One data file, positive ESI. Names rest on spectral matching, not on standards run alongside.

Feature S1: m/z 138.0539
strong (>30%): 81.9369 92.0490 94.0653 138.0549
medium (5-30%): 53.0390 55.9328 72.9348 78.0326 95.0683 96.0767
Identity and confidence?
Composition C7H8NO2+; not identified further. Class: Pyridines and derivatives. (p = 1.00). RT = 0.1 min.
Peak formulas, by exact mass: 53.0390 C4H5+ loss of C3H3NO2 | 78.0326 C5H4N+ loss of C2H4O2 | 92.0490 C6H6N+ loss of CH2O2 | 94.0653 C6H8N+ loss of CO2 | 138.0549 precursor

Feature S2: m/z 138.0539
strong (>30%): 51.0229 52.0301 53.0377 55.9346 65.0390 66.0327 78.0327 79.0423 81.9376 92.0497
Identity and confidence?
Composition C7H8NO2+; not identified further. Class: Pyridines and derivatives. (p = 1.00). RT = 0.1 min.
Peak formulas, by exact mass: 51.0229 C4H3+ loss of C3H5NO2 | 53.0377 C4H5+ loss of C3H3NO2 | 65.0390 C5H5+ loss of C2H3NO2 | 66.0327 C4H4N+ loss of C3H4O2 | 78.0327 C5H4N+ loss of C2H4O2 | 92.0497 C6H6N+ loss of CH2O2

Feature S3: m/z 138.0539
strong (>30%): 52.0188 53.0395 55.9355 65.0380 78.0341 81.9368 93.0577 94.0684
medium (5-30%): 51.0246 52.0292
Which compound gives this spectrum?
Composition C7H8NO2+; not identified further. Class: Pyridines and derivatives. (p = 1.00). RT = 0.2 min.
Peak formulas, by exact mass: 52.0188 C3H2N+ loss of C4H6O2 | 53.0395 C4H5+ loss of C3H3NO2 | 65.0380 C5H5+ loss of C2H3NO2 | 78.0341 C5H4N+ loss of C2H4O2

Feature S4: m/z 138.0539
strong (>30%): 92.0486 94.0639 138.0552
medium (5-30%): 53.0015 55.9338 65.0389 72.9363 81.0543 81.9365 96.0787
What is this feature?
Composition C7H8NO2+; not identified further. (p = 1.00). RT = 0.2 min.
Peak formulas, by exact mass: 53.0015 C3HO+ loss of C4H7NO | 65.0389 C5H5+ loss of C2H3NO2 | 92.0486 C6H6N+ loss of CH2O2 | 94.0639 C6H8N+ loss of CO2 | 138.0552 precursor

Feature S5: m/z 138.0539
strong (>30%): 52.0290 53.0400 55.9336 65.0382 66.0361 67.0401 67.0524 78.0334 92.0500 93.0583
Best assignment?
Composition C7H8NO2+; not identified further. Class: Pyridines and derivatives. (p = 1.00). RT = 0.2 min.
Peak formulas, by exact mass: 53.0400 C4H5+ loss of C3H3NO2 | 65.0382 C5H5+ loss of C2H3NO2 | 67.0524 C5H7+ loss of C2HNO2 | 78.0334 C5H4N+ loss of C2H4O2 | 92.0500 C6H6N+ loss of CH2O2

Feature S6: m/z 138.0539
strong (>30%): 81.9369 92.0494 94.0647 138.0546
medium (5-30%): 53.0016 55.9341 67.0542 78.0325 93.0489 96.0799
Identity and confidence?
Composition C7H8NO2+; not identified further. (p = 1.00). RT = 0.2 min.
Peak formulas, by exact mass: 53.0016 C3HO+ loss of C4H7NO | 67.0542 C5H7+ loss of C2HNO2 | 78.0325 C5H4N+ loss of C2H4O2 | 92.0494 C6H6N+ loss of CH2O2 | 94.0647 C6H8N+ loss of CO2 | 138.0546 precursor

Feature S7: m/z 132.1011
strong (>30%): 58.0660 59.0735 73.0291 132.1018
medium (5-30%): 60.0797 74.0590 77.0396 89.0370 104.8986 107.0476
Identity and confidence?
Likely formula C6H13NO2 ([M+H]+, ion C6H14NO2+). (p = 0.90). RT = 0.2 min.
Peak formulas, by exact mass: 58.0660 C3H8N+ loss of C3H6O2 | 73.0291 C3H5O2+ loss of C3H9N | 74.0590 C3H8NO+ loss of C3H6O | 132.1018 precursor
Candidates for C6H13NO2 [M+H]+, with the chance of each: 56% Beta-alanine betaine, C[N+](C)(C)CCC(=O)[O-] | 44% something else

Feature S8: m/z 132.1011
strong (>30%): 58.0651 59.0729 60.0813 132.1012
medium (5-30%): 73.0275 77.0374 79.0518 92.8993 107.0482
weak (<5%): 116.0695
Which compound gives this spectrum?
Likely formula C6H13NO2 ([M+H]+, ion C6H14NO2+). (p = 0.90). RT = 0.3 min.
Peak formulas, by exact mass: 58.0651 C3H8N+ loss of C3H6O2 | 60.0813 C3H10N+ loss of C3H4O2 | 73.0275 C3H5O2+ loss of C3H9N | 116.0695 C5H10NO2+ loss of CH4 | 132.1012 precursor
Candidates for C6H13NO2 [M+H]+, with the chance of each: 56% Beta-alanine betaine, C[N+](C)(C)CCC(=O)[O-] | 44% something else

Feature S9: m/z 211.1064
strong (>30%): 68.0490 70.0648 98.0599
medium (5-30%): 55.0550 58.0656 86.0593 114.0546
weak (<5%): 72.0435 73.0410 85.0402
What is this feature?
Likely formula C10H14N2O3 ([M+H]+, ion C10H15N2O3+). (p = 0.97). RT = 0.5 min.
Peak formulas, by exact mass: 55.0550 C4H7+ | 58.0656 C3H8N+ | 68.0490 C4H6N+ | 70.0648 C4H8N+ | 72.0435 C3H6NO+ | 85.0402 C3H5N2O+ | 86.0593 C4H8NO+ | 98.0599 C5H8NO+ | 114.0546 C5H8NO2+ loss of C5H7NO
Candidates for C10H14N2O3 [M+H]+, with the chance of each: 47% Cyclic-Pro-hyp, O=C1C2CC(O)CN2C(=O)C2CCCN12 | 53% something else

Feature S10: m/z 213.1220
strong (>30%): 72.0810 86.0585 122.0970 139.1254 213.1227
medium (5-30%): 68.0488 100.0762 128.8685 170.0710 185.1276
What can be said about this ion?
Likely formula C10H16N2O3 ([M+H]+, ion C10H17N2O3+). (p = 0.97). RT = 0.6 min.
Peak formulas, by exact mass: 68.0488 C4H6N+ | 72.0810 C4H10N+ | 86.0585 C4H8NO+ | 100.0762 C5H10NO+ | 122.0970 C8H12N+ loss of C2H5NO3 | 185.1276 C9H17N2O2+ loss of CO | 213.1227 precursor
Candidates for C10H16N2O3 [M+H]+, with the chance of each: 48% CC(C)C1NC(=O)C2CC(O)CN2C1=O | 6% CC(C)C1NC(=O)C2C(O)CCN2C1=O | 46% something else

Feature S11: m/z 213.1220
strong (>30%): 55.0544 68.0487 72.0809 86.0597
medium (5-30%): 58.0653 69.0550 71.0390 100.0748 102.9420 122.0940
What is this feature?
Likely formula C10H16N2O3 ([M+H]+, ion C10H17N2O3+). (p = 0.95). RT = 0.6 min.
Peak formulas, by exact mass: 55.0544 C4H7+ | 58.0653 C3H8N+ | 68.0487 C4H6N+ | 72.0809 C4H10N+ | 86.0597 C4H8NO+ | 100.0748 C5H10NO+
Candidates for C10H16N2O3 [M+H]+, with the chance of each: 49% CC(C)C1NC(=O)C2CC(O)CN2C1=O | 10% CC(C)C1NC(=O)C2C(O)CCN2C1=O | 41% something else

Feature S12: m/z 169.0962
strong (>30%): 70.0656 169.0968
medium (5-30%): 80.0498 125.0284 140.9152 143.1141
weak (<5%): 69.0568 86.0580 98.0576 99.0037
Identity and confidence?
Likely formula C8H12N2O2 ([M+H]+, ion C8H13N2O2+). (p = 0.95). RT = 0.6 min.
Peak formulas, by exact mass: 70.0656 C4H8N+ loss of C4H5NO2 | 80.0498 C5H6N+ loss of C3H7NO2 | 169.0968 precursor
Candidates for C8H12N2O2 [M+H]+, with the chance of each: 34% N-prop-2-enoylpyrrolidine-2-carboxamide, C=CC(=O)NC(=O)C1CCCN1 | 66% something else

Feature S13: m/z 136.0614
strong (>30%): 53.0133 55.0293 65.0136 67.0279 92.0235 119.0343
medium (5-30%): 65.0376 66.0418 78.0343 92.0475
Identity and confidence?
[M+H]+ of C5H5N5. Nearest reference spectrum Adenine, [nH]1cnc(N)c2ncnc1-2; the fit is partial, so an isomer is as likely. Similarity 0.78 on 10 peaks. RT = 0.6 min.
Peak formulas, by exact mass: 53.0133 C2HN2+ loss of C3H5N3 | 55.0293 C2H3N2+ loss of C3H3N3 | 65.0136 C3HN2+ loss of C2H5N3 | 67.0279 C3H3N2+ loss of C2H3N3 | 92.0235 C4H2N3+ loss of CH4N2 | 119.0343 C5H3N4+ loss of NH3

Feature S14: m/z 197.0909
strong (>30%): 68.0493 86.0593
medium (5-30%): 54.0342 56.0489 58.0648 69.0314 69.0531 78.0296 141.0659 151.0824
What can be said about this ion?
Likely formula C9H12N2O3 ([M+H]+, ion C9H13N2O3+). (p = 0.89). RT = 0.6 min.
Peak formulas, by exact mass: 54.0342 C3H4N+ | 56.0489 C3H6N+ | 58.0648 C3H8N+ | 68.0493 C4H6N+ | 86.0593 C4H8NO+ | 141.0659 C6H9N2O2+ loss of C3H4O
Candidates for C9H12N2O3 [M+H]+, with the chance of each: 4% C=CCN1C(=O)N2CCCC2(O)C1=O | 3% C=CCN1C(=O)C2CC(O)CN2C1=O (in silico) | 3% C=CC1NC(=O)C2CC(O)CN2C1=O (in silico) | 3% O=C1C2CC(O)CN2C(=O)N1C1CC1 (in silico) | 87% something else

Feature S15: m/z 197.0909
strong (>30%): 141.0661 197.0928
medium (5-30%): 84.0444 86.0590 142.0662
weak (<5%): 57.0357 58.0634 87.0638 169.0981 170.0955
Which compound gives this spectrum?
Composition C9H13N2O3+; not identified further. (p = 0.99). RT = 0.6 min.
Peak formulas, by exact mass: 58.0634 C3H8N+ | 84.0444 C4H6NO+ | 86.0590 C4H8NO+ | 141.0661 C6H9N2O2+ loss of C3H4O | 169.0981 C8H13N2O2+ loss of CO | 197.0928 precursor
Candidates, with the chance of each: 11% CC=C1NC(=O)C2CC(O)CN2C1=O as [M+H]+ (in silico) | 5% O=C1NC(CCO)C(=O)N2CC(O)CC12 as [M+H-H2O]+ | 84% something else

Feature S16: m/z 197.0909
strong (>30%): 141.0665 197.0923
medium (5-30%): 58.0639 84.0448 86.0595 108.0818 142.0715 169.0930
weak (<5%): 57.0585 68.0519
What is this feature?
Composition C9H13N2O3+; not identified further. (p = 0.99). RT = 0.6 min.
Peak formulas, by exact mass: 58.0639 C3H8N+ | 84.0448 C4H6NO+ | 86.0595 C4H8NO+ | 108.0818 C7H10N+ loss of C2H3NO3 | 141.0665 C6H9N2O2+ loss of C3H4O | 197.0923 precursor
Candidates, with the chance of each: 11% CC=C1NC(=O)C2CC(O)CN2C1=O as [M+H]+ (in silico) | 5% O=C1NC(CCO)C(=O)N2CC(O)CC12 as [M+H-H2O]+ | 84% something else

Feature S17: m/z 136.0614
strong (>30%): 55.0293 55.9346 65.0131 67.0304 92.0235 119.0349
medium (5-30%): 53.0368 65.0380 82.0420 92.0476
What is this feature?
Formula C5H5N5, ion [M+H]+. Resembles Adenine (Nc1nc[nH]c2ncnc1-2) but not peak for peak; possibly an isomer. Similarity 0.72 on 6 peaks. RT = 0.6 min.
Peak formulas, by exact mass: 55.0293 C2H3N2+ loss of C3H3N3 | 65.0131 C3HN2+ loss of C2H5N3 | 67.0304 C3H3N2+ loss of C2H3N3 | 92.0235 C4H2N3+ loss of CH4N2 | 119.0349 C5H3N4+ loss of NH3

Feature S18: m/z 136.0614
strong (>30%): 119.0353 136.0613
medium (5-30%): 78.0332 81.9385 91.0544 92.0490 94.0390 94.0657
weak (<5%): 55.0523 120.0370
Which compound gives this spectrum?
Composition C5H6N5+; not identified further. (p = 1.00). RT = 0.7 min.
Peak formulas, by exact mass: 94.0390 C4H4N3+ loss of CH2N2 | 119.0353 C5H3N4+ loss of NH3 | 136.0613 precursor

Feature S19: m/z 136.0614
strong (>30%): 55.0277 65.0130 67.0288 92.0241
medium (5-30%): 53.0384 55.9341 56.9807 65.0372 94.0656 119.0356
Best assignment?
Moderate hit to Adenine, Nc1nc[nH]c2ncnc1-2; C5H5N5 as [M+H]+. The formula is firmer than the structure. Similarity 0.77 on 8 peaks. RT = 0.7 min.
Peak formulas, by exact mass: 55.0277 C2H3N2+ loss of C3H3N3 | 65.0130 C3HN2+ loss of C2H5N3 | 67.0288 C3H3N2+ loss of C2H3N3 | 92.0241 C4H2N3+ loss of CH4N2 | 119.0356 C5H3N4+ loss of NH3

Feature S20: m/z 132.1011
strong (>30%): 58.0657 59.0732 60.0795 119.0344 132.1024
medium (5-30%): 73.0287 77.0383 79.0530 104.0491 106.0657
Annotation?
Composition C6H14NO2+; not identified further. (p = 0.99). RT = 0.7 min.
Peak formulas, by exact mass: 58.0657 C3H8N+ loss of C3H6O2 | 60.0795 C3H10N+ loss of C3H4O2 | 73.0287 C3H5O2+ loss of C3H9N | 79.0530 C6H7+ loss of 2 H2O + NH3 | 132.1024 precursor
Candidates, with the chance of each: 18% (2-hydroxy-3-oxopropyl)-trimethylazanium, C[N+](C)(C)CC(O)C=O as [M]+ | 8% Beta-alanine betaine, C[N+](C)(C)CCC(=O)[O-] as [M+H]+ | 74% something else

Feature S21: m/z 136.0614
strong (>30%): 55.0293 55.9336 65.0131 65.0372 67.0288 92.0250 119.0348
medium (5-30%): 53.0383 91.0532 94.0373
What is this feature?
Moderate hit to Adenine, Nc1nc[nH]c2ncnc1-2; C5H5N5 as [M+H]+. The formula is firmer than the structure. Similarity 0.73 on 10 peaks. RT = 0.7 min.
Peak formulas, by exact mass: 55.0293 C2H3N2+ loss of C3H3N3 | 65.0131 C3HN2+ loss of C2H5N3 | 67.0288 C3H3N2+ loss of C2H3N3 | 92.0250 C4H2N3+ loss of CH4N2 | 119.0348 C5H3N4+ loss of NH3

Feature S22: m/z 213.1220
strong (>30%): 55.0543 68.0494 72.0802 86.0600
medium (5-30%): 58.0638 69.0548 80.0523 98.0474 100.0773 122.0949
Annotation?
Likely formula C10H16N2O3 ([M+H]+, ion C10H17N2O3+). (p = 0.97). RT = 0.7 min.
Peak formulas, by exact mass: 55.0543 C4H7+ | 58.0638 C3H8N+ | 68.0494 C4H6N+ | 72.0802 C4H10N+ | 86.0600 C4H8NO+ | 122.0949 C8H12N+ loss of C2H5NO3
Candidates for C10H16N2O3 [M+H]+, with the chance of each: 49% CC(C)C1NC(=O)C2CC(O)CN2C1=O | 10% CC(C)C1NC(=O)C2C(O)CCN2C1=O | 41% something else

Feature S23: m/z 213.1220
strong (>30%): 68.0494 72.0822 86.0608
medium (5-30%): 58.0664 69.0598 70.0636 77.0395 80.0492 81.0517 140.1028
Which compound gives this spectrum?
Likely formula C10H16N2O3 ([M+H]+, ion C10H17N2O3+). (p = 0.94). RT = 0.7 min.
Peak formulas, by exact mass: 58.0664 C3H8N+ | 68.0494 C4H6N+ | 70.0636 C4H8N+ | 77.0395 C6H5+ | 80.0492 C5H6N+ | 86.0608 C4H8NO+
Candidates for C10H16N2O3 [M+H]+, with the chance of each: 49% CC(C)C1NC(=O)C2CC(O)CN2C1=O | 10% CC(C)C1NC(=O)C2C(O)CCN2C1=O | 41% something else

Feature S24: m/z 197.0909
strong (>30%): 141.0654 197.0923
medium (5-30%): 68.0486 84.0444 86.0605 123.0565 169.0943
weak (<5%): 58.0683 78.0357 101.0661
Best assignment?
Composition C9H13N2O3+; not identified further. (p = 0.99). RT = 0.7 min.
Peak formulas, by exact mass: 68.0486 C4H6N+ | 84.0444 C4H6NO+ | 86.0605 C4H8NO+ | 123.0565 C6H7N2O+ loss of C3H6O2 | 141.0654 C6H9N2O2+ loss of C3H4O | 197.0923 precursor
Candidates, with the chance of each: 11% CC=C1NC(=O)C2CC(O)CN2C1=O as [M+H]+ (in silico) | 5% O=C1NC(CCO)C(=O)N2CC(O)CC12 as [M+H-H2O]+ | 84% something else

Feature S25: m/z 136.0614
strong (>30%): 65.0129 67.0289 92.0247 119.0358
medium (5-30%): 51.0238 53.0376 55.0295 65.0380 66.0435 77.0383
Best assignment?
Tentative: Adenine (C5H5N5, [M+H]+), Nc1nc[nH]c2ncnc1-2, or a close isomer. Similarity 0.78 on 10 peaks. RT = 0.8 min.
Peak formulas, by exact mass: 55.0295 C2H3N2+ loss of C3H3N3 | 65.0129 C3HN2+ loss of C2H5N3 | 67.0289 C3H3N2+ loss of C2H3N3 | 92.0247 C4H2N3+ loss of CH4N2 | 119.0358 C5H3N4+ loss of NH3

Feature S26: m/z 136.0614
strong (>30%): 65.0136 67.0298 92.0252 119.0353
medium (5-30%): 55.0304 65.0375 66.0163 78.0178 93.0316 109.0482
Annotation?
Adenine, C5H5N5, [M+H]+, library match (level 2). SMILES Nc1nc[nH]c2ncnc1-2. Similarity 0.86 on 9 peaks. RT = 0.8 min.
Peak formulas, by exact mass: 55.0304 C2H3N2+ loss of C3H3N3 | 65.0136 C3HN2+ loss of C2H5N3 | 67.0298 C3H3N2+ loss of C2H3N3 | 92.0252 C4H2N3+ loss of CH4N2 | 119.0353 C5H3N4+ loss of NH3

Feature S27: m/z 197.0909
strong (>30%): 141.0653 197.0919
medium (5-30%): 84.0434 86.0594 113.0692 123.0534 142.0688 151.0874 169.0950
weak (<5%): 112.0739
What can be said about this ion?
Composition C9H13N2O3+; not identified further. (p = 0.99). RT = 0.8 min.
Peak formulas, by exact mass: 84.0434 C4H6NO+ | 86.0594 C4H8NO+ | 112.0739 C6H10NO+ loss of C3H3NO2 | 113.0692 C5H9N2O+ loss of C4H4O2 | 123.0534 C6H7N2O+ loss of C3H6O2 | 141.0653 C6H9N2O2+ loss of C3H4O | 151.0874 C8H11N2O+ loss of CH2O2 | 169.0950 C8H13N2O2+ loss of CO | 197.0919 precursor
Candidates, with the chance of each: 11% CC=C1NC(=O)C2CC(O)CN2C1=O as [M+H]+ (in silico) | 5% O=C1NC(CCO)C(=O)N2CC(O)CC12 as [M+H-H2O]+ | 84% something else

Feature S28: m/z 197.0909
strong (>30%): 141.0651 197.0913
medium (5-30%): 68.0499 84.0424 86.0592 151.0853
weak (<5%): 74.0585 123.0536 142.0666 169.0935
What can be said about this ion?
Composition C9H13N2O3+; not identified further. (p = 0.99). RT = 0.8 min.
Peak formulas, by exact mass: 68.0499 C4H6N+ | 74.0585 C3H8NO+ | 86.0592 C4H8NO+ | 123.0536 C6H7N2O+ loss of C3H6O2 | 141.0651 C6H9N2O2+ loss of C3H4O | 151.0853 C8H11N2O+ loss of CH2O2 | 197.0913 precursor
Candidates, with the chance of each: 11% CC=C1NC(=O)C2CC(O)CN2C1=O as [M+H]+ (in silico) | 5% O=C1NC(CCO)C(=O)N2CC(O)CC12 as [M+H-H2O]+ | 84% something else

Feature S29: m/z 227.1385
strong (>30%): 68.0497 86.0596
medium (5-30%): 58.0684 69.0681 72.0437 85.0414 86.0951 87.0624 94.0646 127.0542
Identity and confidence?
Level 3: C11H18N2O3 | [M+H]+ | cyclo(L-Leu-L-4-Hyp) or isomer | CC(C)CC1NC(=O)C2CC(O)CN2C1=O. RT = 1.0 min.
Peak formulas, by exact mass: 68.0497 C4H6N+ | 72.0437 C3H6NO+ | 86.0596 C4H8NO+ | 86.0951 C5H12N+ | 94.0646 C6H8N+

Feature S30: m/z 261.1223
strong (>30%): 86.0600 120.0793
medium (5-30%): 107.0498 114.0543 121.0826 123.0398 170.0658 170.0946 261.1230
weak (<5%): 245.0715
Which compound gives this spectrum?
Likely formula C14H16N2O3 ([M+H]+, ion C14H17N2O3+). Class: Carboxylic acids and derivatives. (p = 0.95). RT = 1.1 min.
Peak formulas, by exact mass: 86.0600 C4H8NO+ | 107.0498 C7H7O+ | 114.0543 C5H8NO2+ | 120.0793 C8H10N+ | 170.0946 C12H12N+ loss of C2H5NO3 | 261.1230 precursor
Candidates for C14H16N2O3 [M+H]+, with the chance of each: 46% cyclo(Phe-4-Hyp), O=C1C(Cc2ccccc2)N=C(O)C2CC(O)CN12 | 25% cyclo(-L-Phe-D-6-Hyp), O=C1C(Cc2ccccc2)N=C(O)C2(O)CCCN12 | 6% 3S-hydroxylcyclo(S-Pro-S-Phe), O=C1NC(Cc2ccccc2)C(=O)N2C(O)CCC12 | 23% something else

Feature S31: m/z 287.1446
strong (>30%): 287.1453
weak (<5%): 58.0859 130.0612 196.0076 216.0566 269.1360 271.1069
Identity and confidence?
Unassigned. RT = 1.3 min

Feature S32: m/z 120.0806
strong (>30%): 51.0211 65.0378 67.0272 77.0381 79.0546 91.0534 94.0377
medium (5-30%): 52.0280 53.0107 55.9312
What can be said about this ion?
Composition C8H10N+; not identified further. (p = 1.00). RT = 1.4 min.
Peak formulas, by exact mass: 51.0211 C4H3+ loss of C4H7N | 65.0378 C5H5+ loss of C3H5N | 77.0381 C6H5+ loss of C2H5N | 79.0546 C6H7+ loss of C2H3N | 91.0534 C7H7+ loss of CH3N

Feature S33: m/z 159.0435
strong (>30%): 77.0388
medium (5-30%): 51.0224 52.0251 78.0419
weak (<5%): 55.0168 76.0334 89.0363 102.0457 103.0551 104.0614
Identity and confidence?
Composition C10H7O2+; not identified further. (p = 0.99). RT = 1.4 min.
Peak formulas, by exact mass: 51.0224 C4H3+ | 55.0168 C3H3O+ | 77.0388 C6H5+ loss of C4H2O2 | 103.0551 C8H7+ loss of C2O2

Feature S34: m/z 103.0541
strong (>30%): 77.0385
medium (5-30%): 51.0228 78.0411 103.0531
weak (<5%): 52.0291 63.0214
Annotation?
Composition C8H7+; not identified further. (p = 0.99). RT = 1.4 min.
Peak formulas, by exact mass: 51.0228 C4H3+ loss of C4H4 | 77.0385 C6H5+ loss of C2H2 | 103.0531 precursor

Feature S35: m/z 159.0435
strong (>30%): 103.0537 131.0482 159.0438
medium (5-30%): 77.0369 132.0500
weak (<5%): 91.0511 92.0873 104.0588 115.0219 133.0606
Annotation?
Composition C10H7O2+; not identified further. (p = 1.00). RT = 1.4 min.
Peak formulas, by exact mass: 77.0369 C6H5+ loss of C4H2O2 | 103.0537 C8H7+ loss of C2O2 | 131.0482 C9H7O+ loss of CO | 159.0438 precursor
Candidates for C10H6O2 [M+H]+, with the chance of each: 30% 1,4-Naphthoquinone, O=C1C=CC(=O)c2ccccc21 | 21% 1,2-Naphthoquinone, O=C1C=Cc2ccccc2C1=O | 3% 3-methylideneindene-1,2-dione, C=C1C(=O)C(=O)c2ccccc21 | 46% something else

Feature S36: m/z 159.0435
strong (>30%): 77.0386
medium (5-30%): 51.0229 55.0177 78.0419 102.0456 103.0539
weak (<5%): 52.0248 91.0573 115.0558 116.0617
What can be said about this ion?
Composition C10H7O2+; not identified further. (p = 0.99). RT = 1.4 min.
Peak formulas, by exact mass: 51.0229 C4H3+ | 55.0177 C3H3O+ | 77.0386 C6H5+ loss of C4H2O2 | 103.0539 C8H7+ loss of C2O2
Candidates for C10H6O2 [M+H]+, with the chance of each: 22% 1,4-Naphthoquinone, O=C1C=CC(=O)c2ccccc21 | 10% 4-prop-2-ynoylbenzaldehyde, C#CC(=O)c1ccc(C=O)cc1 | 4% hepta-1,3,5-triynyl prop-2-enoate, C=CC(=O)OC#CC#CC#CC | 64% something else

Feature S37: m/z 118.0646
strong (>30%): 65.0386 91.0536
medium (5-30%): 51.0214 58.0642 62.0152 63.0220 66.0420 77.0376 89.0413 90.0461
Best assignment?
Composition C8H8N+; not identified further. (p = 1.00). RT = 1.4 min.
Peak formulas, by exact mass: 51.0214 C4H3+ loss of C4H5N | 63.0220 C5H3+ loss of C3H5N | 65.0386 C5H5+ loss of C3H3N | 77.0376 C6H5+ loss of C2H3N | 91.0536 C7H7+ loss of HCN

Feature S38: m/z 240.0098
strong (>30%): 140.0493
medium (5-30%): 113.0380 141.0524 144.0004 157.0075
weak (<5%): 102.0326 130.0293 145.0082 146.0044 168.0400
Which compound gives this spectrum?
The ion is best explained as C7H9Cl2FN3O+. RT = 1.5 min.
Peak formulas, by exact mass: 140.0493 C7H7FNO+ loss of H2Cl2N2 | 144.0004 C6H4ClFN+ loss of CH5ClN2O

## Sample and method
Species: Antarctic bacteria
Acquired on: Agilent QTOF
Preparation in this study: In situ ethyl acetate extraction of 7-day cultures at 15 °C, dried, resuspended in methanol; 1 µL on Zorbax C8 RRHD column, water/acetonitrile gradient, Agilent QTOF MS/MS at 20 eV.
Treatment: sodium nitroprusside (SNP)
Project: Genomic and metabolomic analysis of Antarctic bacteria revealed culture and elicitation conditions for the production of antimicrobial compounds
